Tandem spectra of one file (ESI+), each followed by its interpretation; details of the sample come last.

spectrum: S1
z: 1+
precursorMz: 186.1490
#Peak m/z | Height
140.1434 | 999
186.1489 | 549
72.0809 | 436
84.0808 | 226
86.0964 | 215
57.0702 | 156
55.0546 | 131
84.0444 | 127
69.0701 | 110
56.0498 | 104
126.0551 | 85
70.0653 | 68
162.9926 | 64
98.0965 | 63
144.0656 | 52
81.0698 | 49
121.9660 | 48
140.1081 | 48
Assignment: Fragments: 140.1434 C9H18N+, 72.0809 C4H10N+. Ion C10H20NO2+, likely [M+H]+ of C10H19NO2; structure open. (p = 0.82). Retention time: 5.6 min.
Ranked candidates for C10H19NO2 [M+H]+: 6% 3-methyl-2-(pent-4-enylamino)butanoic acid, C=CCCCNC(C(=O)O)C(C)C; 5% 2-(cyclopentylamino)-3-methylbutanoic acid, CC(C)C(NC1CCCC1)C(=O)O; 4% 3-methyl-2-(3-methylbut-2-enylamino)butanoic acid, CC(C)=CCNC(C(=O)O)C(C)C; 85% not listed

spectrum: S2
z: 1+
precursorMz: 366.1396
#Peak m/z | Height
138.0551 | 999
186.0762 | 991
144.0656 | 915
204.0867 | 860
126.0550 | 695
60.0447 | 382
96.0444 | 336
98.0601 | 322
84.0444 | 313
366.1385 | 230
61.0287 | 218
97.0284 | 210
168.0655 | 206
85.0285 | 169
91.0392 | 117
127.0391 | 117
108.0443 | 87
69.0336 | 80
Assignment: Main product ions: 186.0762 C8H12NO4+, 138.0551 C7H8NO2+. Ion formula C14H24NO10+; adduct and structure open. (p = 1.00). Retention time: 5.7 min.

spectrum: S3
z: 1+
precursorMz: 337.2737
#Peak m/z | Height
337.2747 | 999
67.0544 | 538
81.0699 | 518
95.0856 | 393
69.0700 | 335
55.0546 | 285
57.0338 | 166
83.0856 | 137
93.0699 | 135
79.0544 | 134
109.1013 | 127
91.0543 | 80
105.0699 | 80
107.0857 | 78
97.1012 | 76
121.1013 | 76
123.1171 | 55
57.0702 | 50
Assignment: Assigned ions: 95.0856 C7H11+, 81.0699 C6H9+, 69.0700 C5H9+, 67.0544 C5H7+. Ion formula C21H37O3+; adduct and structure open. (p = 1.00). Retention time: 5.7 min.

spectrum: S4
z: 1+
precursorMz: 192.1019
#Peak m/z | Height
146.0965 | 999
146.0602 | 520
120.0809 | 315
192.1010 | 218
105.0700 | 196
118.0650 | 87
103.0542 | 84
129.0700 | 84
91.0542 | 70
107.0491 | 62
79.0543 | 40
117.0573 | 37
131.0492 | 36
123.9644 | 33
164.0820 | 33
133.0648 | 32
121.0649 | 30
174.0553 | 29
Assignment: Assigned ions: 146.0965 C10H12N+, 146.0602 C9H8NO+, 120.0809 C8H10N+, 118.0650 C8H8N+, 105.0700 C8H9+, 103.0542 C8H7+. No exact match. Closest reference: 2-Hydroxy-N-phenylpropanamide, CC(O)C(=O)Nc1ccccc1 ([M+H]+ 166.0863), shifted by +26.0157 (+C2H2). Ion C11H14NO2+, neutral C11H13NO2. The scaffold is a hypothesis. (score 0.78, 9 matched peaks). Retention time: 5.7 min.

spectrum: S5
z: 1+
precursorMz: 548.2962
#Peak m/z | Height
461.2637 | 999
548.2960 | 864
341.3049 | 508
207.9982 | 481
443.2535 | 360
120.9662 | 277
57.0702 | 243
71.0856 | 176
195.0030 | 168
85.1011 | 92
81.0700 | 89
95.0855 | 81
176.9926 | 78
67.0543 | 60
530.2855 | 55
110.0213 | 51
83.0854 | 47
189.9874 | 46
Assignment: Fragment formulas: 461.2637 C21H43NaO7P+, 443.2535 C21H41NaO6P+, 341.3049 C21H41O3+, 207.9982 C3H8NNaO6P+. [M+Na]+ of LPS 18:0, C24H48NO9P. (p = 0.92). Retention time: 5.6 min.

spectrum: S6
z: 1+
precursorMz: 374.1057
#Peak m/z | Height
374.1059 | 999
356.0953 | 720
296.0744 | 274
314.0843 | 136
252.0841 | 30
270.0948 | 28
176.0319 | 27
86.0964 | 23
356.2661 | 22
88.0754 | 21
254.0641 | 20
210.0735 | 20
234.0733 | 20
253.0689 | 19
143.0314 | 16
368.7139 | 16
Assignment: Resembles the [M+Na]+ spectrum of N-acetylneuraminate (CC(=O)NC1C(O)CC(O)(C(=O)O)OC1C(O)C(O)CO, m/z 332.0952); the precursor differs by +C2H2O. So [M+Na]+ of C13H21NO10. Probably an acetyl group added; the site is not known. The formula is firmer than the structure. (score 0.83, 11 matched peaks). Retention time: 5.6 min.

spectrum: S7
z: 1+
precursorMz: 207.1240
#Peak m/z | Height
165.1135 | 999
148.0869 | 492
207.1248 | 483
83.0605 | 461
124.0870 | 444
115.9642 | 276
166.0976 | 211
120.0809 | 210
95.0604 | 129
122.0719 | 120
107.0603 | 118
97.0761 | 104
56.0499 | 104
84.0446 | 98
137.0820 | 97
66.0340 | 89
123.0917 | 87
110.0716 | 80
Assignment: Fragment formulas: 165.1135 C8H13N4+, 148.0869 C8H10N3+, 124.0870 C6H10N3+, 83.0605 C4H7N2+. Ion formula C10H15N4O+; adduct and structure open. (p = 0.90). Retention time: 5.5 min.

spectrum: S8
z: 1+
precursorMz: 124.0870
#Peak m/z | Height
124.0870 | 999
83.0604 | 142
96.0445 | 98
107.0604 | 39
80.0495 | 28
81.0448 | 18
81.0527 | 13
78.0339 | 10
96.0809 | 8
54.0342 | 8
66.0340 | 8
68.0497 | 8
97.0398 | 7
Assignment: Peaks explained: 107.0604 C6H7N2+, 83.0604 C4H7N2+, 81.0448 C4H5N2+, 80.0495 C5H6N+, 78.0339 C5H4N+, 54.0342 C3H4N+. Ion formula C6H10N3+; adduct and structure open. May be an in-source fragment. (p = 1.00). Retention time: 5.7 min.

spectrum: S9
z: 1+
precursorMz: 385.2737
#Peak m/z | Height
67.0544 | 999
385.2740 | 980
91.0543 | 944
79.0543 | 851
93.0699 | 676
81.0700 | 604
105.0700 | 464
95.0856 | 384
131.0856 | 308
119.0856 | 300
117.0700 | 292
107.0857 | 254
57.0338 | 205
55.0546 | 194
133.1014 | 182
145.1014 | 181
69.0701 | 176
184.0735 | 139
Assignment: Assigned ions: 91.0543 C7H7+, 67.0544 C5H7+. Ion formula C25H37O3+; adduct and structure open. (p = 0.99). Retention time: 5.7 min.

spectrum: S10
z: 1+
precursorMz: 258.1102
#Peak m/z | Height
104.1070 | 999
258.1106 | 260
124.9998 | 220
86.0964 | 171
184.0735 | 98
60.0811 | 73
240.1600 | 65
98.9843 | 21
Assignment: Ion formula C8H21NO6P+; adduct and structure open. (p = 1.00). Retention time: 5.6 min.

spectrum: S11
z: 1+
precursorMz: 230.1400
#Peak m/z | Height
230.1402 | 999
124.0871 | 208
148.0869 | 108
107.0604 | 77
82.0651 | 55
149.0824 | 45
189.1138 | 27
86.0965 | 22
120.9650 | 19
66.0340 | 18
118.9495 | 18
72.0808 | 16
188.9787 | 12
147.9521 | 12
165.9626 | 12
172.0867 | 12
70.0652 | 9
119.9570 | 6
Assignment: Main product ions: 148.0869 C8H10N3+, 124.0871 C6H10N3+, 107.0604 C6H7N2+. Ion formula C12H16N5+; adduct and structure open. (p = 0.91). Retention time: 5.7 min.

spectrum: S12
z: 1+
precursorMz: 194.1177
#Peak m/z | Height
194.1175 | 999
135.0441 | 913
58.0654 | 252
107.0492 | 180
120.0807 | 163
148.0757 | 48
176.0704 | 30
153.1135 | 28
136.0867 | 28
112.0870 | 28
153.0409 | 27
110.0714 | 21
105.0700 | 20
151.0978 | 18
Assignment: Fragments: 135.0441 C8H7O2+, 120.0807 C8H10N+, 107.0492 C7H7O+, 58.0654 C3H8N+. Ion formula C11H16NO2+; adduct and structure open. (p = 1.00). Retention time: 5.6 min.

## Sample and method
Sample origin: Mus musculus
Instrument: Q Exactive
Distance from anus: 25 cm
Health: Chagas disease
Method: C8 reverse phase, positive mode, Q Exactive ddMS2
Setting: jejunum
Treatment: Trypanosoma cruzi infection
Time: 89 days post infection
Material: small intestine tissue
Project: Mice GIMap Small-Intestine Positive
